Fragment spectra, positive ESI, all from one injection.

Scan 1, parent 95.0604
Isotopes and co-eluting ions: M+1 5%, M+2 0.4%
(54.034) 100 (C3H4N+ (C2H3N lost))
Annotation: The ion is C5H7N2+. tR 27.9 min. CE 53.

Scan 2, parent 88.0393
(71.013) 100 (C3H3O2+ (NH3 lost)); (70.065) 46; (88.039) 32 (C3H6NO2+ (precursor)); (58.065) 5; (59.005) 5
Annotation: The ion is C3H6NO2+. tR 27.9 min. CE 53.

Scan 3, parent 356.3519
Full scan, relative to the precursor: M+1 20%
(356.352) 100 (C22H46NO2+ (precursor)); (72.081) 87 (C4H10N+); (90.092) 22 (C4H12NO+); (311.294) 19 (C20H39O2+ (C2H7N lost)); (70.065) 17 (C4H8N+); (57.070) 12 (C4H9+); (92.005) 8; (331.893) 7; (90.121) 6
Annotation: Ion C22H46NO2+, likely [M+H]+ of C22H45NO2; structure open. tR 27.9 min. CE 53.
Structure candidates for C22H45NO2 [M+H]+, most likely first: 2-(dimethylamino)ethyl octadecanoate, CCCCCCCCCCCCCCCCCC(=O)OCCN(C)C, p=28%; 1-(dimethylamino)ethyl octadecanoate, CCCCCCCCCCCCCCCCCC(=O)OC(C)N(C)C, p=4%; something else, p=68%

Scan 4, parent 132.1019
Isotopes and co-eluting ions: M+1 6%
(86.097) 100 (C5H12N+ (CH2O2 lost)); (132.102) 8 (C6H14NO2+ (precursor)); (69.070) 8 (C5H9+ (CH5NO2 lost)); (90.055) 5 (C3H8NO2+ (C3H6 lost))
Annotation: Ion C6H14NO2+, likely [M+H]+ of C6H13NO2; structure open. Class: Carboxylic acids and derivatives. tR 28.0 min. CE 53.
Structure candidates for C6H13NO2 [M+H]+, most likely first: 2-(propylamino)propanoic acid, CCCNC(C)C(=O)O, p=10%; Leucine, CC(C)CC(N)C(=O)O, p=9%; something else, p=81%

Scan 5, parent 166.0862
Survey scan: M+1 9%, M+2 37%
(120.081) 100 (C8H10N+ phenylalanine immonium); (103.054) 39 (C8H7+ (CH5NO2 lost)); (95.049) 8 (C6H7O+ (C3H5NO lost)); (93.070) 5 (C7H9+ (*Cc1ccccc1)); (91.054) 5 (C7H7+ benzyl/tropylium); (79.054) 4 (C6H7+ (*c1ccccc1))
Annotation: Neutral formula C9H11NO2 ([M+H]+); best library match Phenylalanine, SMILES NC(Cc1ccccc1)C(=O)O. Regioisomers cannot be ruled out by MS2. Belongs to Organic acids and derivatives / Carboxylic acids and derivatives. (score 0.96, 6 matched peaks). tR 28.0 min. CE 53.

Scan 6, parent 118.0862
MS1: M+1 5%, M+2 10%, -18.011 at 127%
(52.019) 100 (C3H2N+ (C2H10O2 lost)); (74.060) 98 (C3H8NO+ (C2H4O lost)); (79.029) 62; (56.050) 47 (C3H6N+ (C2H6O2 lost)); (103.054) 26; (102.092) 20; (102.055) 15 (C4H8NO2+ (CH4 lost)); (57.943) 14
Annotation: The ion is C5H12NO2+. tR 28.0 min. CE 53.

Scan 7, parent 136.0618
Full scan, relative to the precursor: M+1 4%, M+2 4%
(136.062) 100 (C5H6N5+ (precursor)); (119.035) 22 (C5H3N4+ (NH3 lost)); (92.024) 5 (C4H2N3+ (CH4N2 lost)); (127.831) 5; (115.077) 4; (56.044) 4; (51.075) 3
Annotation: The ion is C5H6N5+. Class: Imidazopyrimidines. tR 28.0 min. CE 53.

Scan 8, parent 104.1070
(58.066) 100 (C3H8N+ (C2H6O lost)); (104.107) 48 (C5H14NO+ (precursor)); (60.081) 17 (C3H10N+ (C2H4O lost)); (87.044) 8
Annotation: The ion is C5H14NO+. Class: Organonitrogen compounds. tR 28.0 min. CE 53.

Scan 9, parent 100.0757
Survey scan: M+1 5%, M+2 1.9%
(87.068) 100; (61.040) 73; (72.044) 33 (C3H6NO+ (C2H4 lost)); (61.029) 12; (70.065) 6 (C4H8N+ (CH2O lost)); (58.065) 5 (C3H8N+ (C2H2O lost))
Annotation: The ion is C5H10NO+. tR 28.1 min. CE 53.

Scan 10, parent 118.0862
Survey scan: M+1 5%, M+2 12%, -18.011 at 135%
(52.019) 100 (C3H2N+ (C2H10O2 lost)); (79.029) 62; (74.060) 62 (C3H8NO+ (C2H4O lost)); (56.050) 58 (C3H6N+ (C2H6O2 lost)); (92.001) 20; (54.076) 12
Annotation: The ion is C5H12NO2+. tR 28.1 min. CE 53.

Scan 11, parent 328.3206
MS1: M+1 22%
(328.321) 100 (C20H42NO2+ (precursor)); (72.081) 89 (C4H10N+); (283.263) 19 (C18H35O2+ (C2H7N lost)); (90.092) 16 (C4H12NO+); (70.065) 11 (C4H8N+); (57.070) 10 (C4H9+); (71.086) 5 (C5H11+); (108.051) 5; (57.058) 4; (282.718) 4
Annotation: Ion C20H42NO2+, likely [M+H]+ of C20H41NO2; structure open. Class: Fatty Acyls. tR 28.1 min. CE 53.
Structure candidates for C20H41NO2 [M+H]+, most likely first: 2-(dimethylamino)ethyl hexadecanoate, CCCCCCCCCCCCCCCC(=O)OCCN(C)C, p=16%; 1-(dimethylamino)ethyl hexadecanoate, CCCCCCCCCCCCCCCC(=O)OC(C)N(C)C, p=9%; something else, p=75%

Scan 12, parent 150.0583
(61.011) 100 (C2H5S+ (C3H7NO2 lost)); (56.050) 79 (C3H6N+ (C2H6O2S lost)); (104.053) 53 (C4H10NS+ (CH2O2 lost)); (133.032) 27 (C5H9O2S+ (NH3 lost)); (102.055) 19 (C4H8NO2+ (CH4S lost)); (88.959) 17; (118.857) 16
Annotation: [M+H]+ of Methionine (C5H11NO2S); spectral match. CSCCC(N)C(=O)O. Class: Organic acids and derivatives / Carboxylic acids and derivatives. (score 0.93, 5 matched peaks). tR 28.1 min. CE 53.

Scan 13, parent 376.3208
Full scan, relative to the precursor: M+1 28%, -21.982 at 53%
(376.323) 100 (C24H42NO2+ (precursor)); (72.081) 70 (C4H10N+); (91.054) 30 (C7H7+); (114.067) 19; (90.091) 14 (C4H12NO+); (67.054) 11 (C5H7+); (95.049) 11 (C6H7O+); (79.054) 10 (C6H7+); (205.188) 9; (105.070) 8 (C8H9+)
Annotation: Ion C24H42NO2+, likely [M+H]+ of C24H41NO2; structure open. tR 28.1 min. CE 53.
Structure candidates for C24H41NO2 [M+H]+, most likely first: CCCCCC=CCC=CCC=CCC=CCCCC(=O)OCCN(C)C, p=46%; CCCCCCC#CC1CCCC1CC=CCCCC(=O)OCCN(C)C, p=9%; N-(4-hydroxybutyl)icosa-5,8,11,14-tetraenamide, CCCCCC=CCC=CCC=CCC=CCCCC(=O)NCCCCO, p=8%; something else, p=37%

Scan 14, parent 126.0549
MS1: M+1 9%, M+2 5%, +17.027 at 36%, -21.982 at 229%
(126.055) 100 (C6H8NO2+ (precursor)); (108.044) 29 (C6H6NO+ (H2O lost)); (92.002) 23; (81.033) 22 (C5H5O+ (CH3NO lost)); (56.050) 16 (C3H6N+ (C3H2O2 lost)); (50.063) 14
Annotation: The ion is C6H8NO2+. tR 28.1 min. CE 53.
Structure candidates for C6H7NO2 [M+H]+, most likely first: aminohydroquinone, Nc1cc(O)ccc1O, p=7%; 6-hydroxy-4-methyl-1H-pyridin-2-one, Cc1cc(O)nc(O)c1, p=6%; something else, p=87%

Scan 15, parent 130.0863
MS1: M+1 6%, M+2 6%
(88.039) 100 (C3H6NO2+ (C3H6 lost)); (71.013) 75 (C3H3O2+ (C3H9N lost)); (84.081) 14 (C5H10N+ (CH2O2 lost)); (85.040) 9; (57.070) 7 (C4H9+ (C2H3NO2 lost)); (74.097) 6 (C4H12N+ (C2O2 lost)); (130.087) 6 (C6H12NO2+ (precursor))
Annotation: Ion C6H12NO2+, likely [M+H]+ of C6H11NO2; structure open. tR 28.2 min. CE 53.
Structure candidates for C6H11NO2 [M+H]+, most likely first: CC(C)NC(=O)C=CO (in silico), p=9%; 3-propoxyprop-2-enamide, CCCOC=CC(N)=O, p=3%; 3-hydroxy-N-propylprop-2-enamide, CCCNC(=O)C=CO, p=3%; something else, p=85%

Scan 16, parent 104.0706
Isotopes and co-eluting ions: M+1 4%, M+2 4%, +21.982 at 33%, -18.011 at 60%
(58.065) 100 (C3H8N+ (CH2O2 lost)); (60.081) 21 (C3H10N+ (CO2 lost)); (104.071) 17 (C4H10NO2+ (precursor)); (87.044) 10 (C4H7O2+ (NH3 lost))
Annotation: Ion C4H10NO2+, likely [M+H]+ of C4H9NO2; structure open. tR 28.2 min. CE 53.

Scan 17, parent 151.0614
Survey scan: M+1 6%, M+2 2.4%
(151.062) 100 (C6H7N4O+ (precursor)); (110.035) 12 (C4H4N3O+ (C2H3N lost)); (55.029) 7 (C2H3N2+ (C4H4N2O lost)); (133.051) 6 (C6H5N4+ (H2O lost)); (94.040) 6 (C4H4N3+ (C2H3NO lost)); (82.040) 5 (C3H4N3+ (C3H3NO lost)); (124.051) 4 (C5H6N3O+ (HCN lost)); (106.040) 3 (C5H4N3+ (CH3NO lost)); (113.964) 3; (87.004) 3
Annotation: The ion is C6H7N4O+. Class: Imidazopyrimidines. tR 28.2 min. CE 53.

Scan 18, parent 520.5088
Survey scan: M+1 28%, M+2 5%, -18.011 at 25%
(520.510) 100 (C34H66NO2+ (precursor)); (92.004) 29; (55.055) 23 (C4H7+); (67.054) 20 (C5H7+); (264.268) 14 (C18H34N+); (69.070) 12 (C5H9+); (170.977) 9; (275.174) 9; (91.055) 9 (C7H7+); (79.055) 8 (C6H7+)
Annotation: [M+H-H2O]+ of Cer 18:1;O2/16:0, C34H67NO3 (rule-based lipid annotation). tR 28.2 min. CE 53.

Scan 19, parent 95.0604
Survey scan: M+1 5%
(54.034) 100 (C3H4N+ (C2H3N lost))
Annotation: The ion is C5H7N2+. tR 28.3 min. CE 53.

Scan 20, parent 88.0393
(71.013) 100 (C3H3O2+ (NH3 lost)); (70.065) 37; (88.040) 24 (C3H6NO2+ (precursor)); (73.919) 5
Annotation: The ion is C3H6NO2+. tR 28.3 min. CE 53.

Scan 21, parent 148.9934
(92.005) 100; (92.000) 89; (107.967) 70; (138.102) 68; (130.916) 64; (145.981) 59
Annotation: Unknown. tR 28.3 min. CE 53.

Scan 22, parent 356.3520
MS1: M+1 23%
(356.352) 100 (C22H46NO2+ (precursor)); (72.081) 93 (C4H10N+); (90.092) 22 (C4H12NO+); (311.296) 12; (70.066) 11 (C4H8N+); (220.902) 8; (57.070) 7 (C4H9+); (321.259) 7; (97.947) 7; (95.085) 7 (C7H11+)
Annotation: Ion C22H46NO2+, likely [M+H]+ of C22H45NO2; structure open. Class: Fatty Acyls. tR 28.3 min. CE 53.
Structure candidates for C22H45NO2 [M+H]+, most likely first: 2-(dimethylamino)ethyl octadecanoate, CCCCCCCCCCCCCCCCCC(=O)OCCN(C)C, p=28%; 1-(dimethylamino)ethyl octadecanoate, CCCCCCCCCCCCCCCCCC(=O)OC(C)N(C)C, p=4%; something else, p=68%

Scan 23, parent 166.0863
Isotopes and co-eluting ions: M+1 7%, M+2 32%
(120.081) 100 (C8H10N+ phenylalanine immonium); (103.054) 43 (C8H7+ (CH5NO2 lost)); (95.049) 8 (C6H7O+ (C3H5NO lost)); (93.070) 6 (C7H9+ (*Cc1ccccc1)); (91.055) 5 (C7H7+ benzyl/tropylium); (92.001) 4; (166.084) 4
Annotation: [M+H]+, C9H11NO2, NC(Cc1ccccc1)C(=O)O, Phenylalanine [level 2] A positional isomer or stereoisomer could give the same spectrum. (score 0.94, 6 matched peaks). tR 28.3 min. CE 53.

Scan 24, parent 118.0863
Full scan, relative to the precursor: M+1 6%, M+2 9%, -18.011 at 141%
(52.019) 100 (C3H2N+ (C2H10O2 lost)); (79.029) 54; (74.060) 41 (C3H8NO+ (C2H4O lost)); (56.050) 32 (C3H6N+ (C2H6O2 lost)); (103.054) 27
Annotation: The ion is C5H12NO2+. tR 28.4 min. CE 53.

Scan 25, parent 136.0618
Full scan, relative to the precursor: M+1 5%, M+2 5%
(136.062) 100 (C5H6N5+ (precursor)); (119.036) 22 (C5H3N4+ (NH3 lost)); (92.024) 8 (C4H2N3+ (CH4N2 lost)); (94.040) 4 (C4H4N3+ (CH2N2 lost)); (92.004) 4; (67.029) 3 (C3H3N2+ (C2H3N3 lost)); (114.114) 3
Annotation: The ion is C5H6N5+. tR 28.4 min. CE 53.

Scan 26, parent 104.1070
(58.066) 100 (C3H8N+ (C2H6O lost)); (104.107) 57 (C5H14NO+ (precursor)); (60.081) 18 (C3H10N+ (C2H4O lost)); (87.044) 9
Annotation: The ion is C5H14NO+. Class: Organonitrogen compounds. tR 28.4 min. CE 53.

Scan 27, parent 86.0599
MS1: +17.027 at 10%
(86.060) 100 (C4H8NO+ (precursor)); (58.065) 25 (C3H8N+ (CO lost)); (56.050) 7 (C3H6N+ (CH2O lost))
Annotation: The ion is C4H8NO+. tR 28.5 min. CE 53.

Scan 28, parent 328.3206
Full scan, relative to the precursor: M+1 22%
(328.321) 100 (C20H42NO2+ (precursor)); (72.081) 85 (C4H10N+); (283.263) 21 (C18H35O2+ (C2H7N lost)); (90.092) 20 (C4H12NO+); (57.070) 14 (C4H9+); (70.065) 10 (C4H8N+); (71.086) 6 (C5H11+); (57.058) 5; (85.101) 4 (C6H13+); (73.029) 4 (C3H5O2+)
Annotation: Ion C20H42NO2+, likely [M+H]+ of C20H41NO2; structure open. Class: Fatty Acyls. tR 28.5 min. CE 53.
Structure candidates for C20H41NO2 [M+H]+, most likely first: 2-(dimethylamino)ethyl hexadecanoate, CCCCCCCCCCCCCCCC(=O)OCCN(C)C, p=16%; 1-(dimethylamino)ethyl hexadecanoate, CCCCCCCCCCCCCCCC(=O)OC(C)N(C)C, p=9%; something else, p=75%

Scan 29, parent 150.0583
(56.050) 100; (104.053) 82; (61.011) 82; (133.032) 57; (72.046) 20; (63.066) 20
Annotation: No annotation. tR 28.5 min. CE 53.

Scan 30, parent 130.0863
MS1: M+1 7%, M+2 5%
(88.039) 100 (C3H6NO2+ (C3H6 lost)); (71.013) 84 (C3H3O2+ (C3H9N lost)); (84.081) 12 (C5H10N+ (CH2O2 lost)); (85.040) 8; (57.070) 8 (C4H9+ (C2H3NO2 lost)); (130.086) 7 (C6H12NO2+ (precursor)); (74.097) 5 (C4H12N+ (C2O2 lost))
Annotation: Ion C6H12NO2+, likely [M+H]+ of C6H11NO2; structure open. tR 28.6 min. CE 53.
Structure candidates for C6H11NO2 [M+H]+, most likely first: CC(C)NC(=O)C=CO (in silico), p=9%; 3-propoxyprop-2-enamide, CCCOC=CC(N)=O, p=3%; 3-hydroxy-N-propylprop-2-enamide, CCCNC(=O)C=CO, p=3%; something else, p=85%

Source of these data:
Organism: Mus musculus
Acquired on: Thermo Q Exactive Orbitrap
Treatment: vehicle (saline)
Material: duodenum intestinal content
Time: 4 h after injection
Run details: sample source: Intestinal content; treatment group: Vehicle; chromatography: HILIC; Merck SeQuant ZIC-HILIC (150 x 2.1 mm, 5 µm)
Project: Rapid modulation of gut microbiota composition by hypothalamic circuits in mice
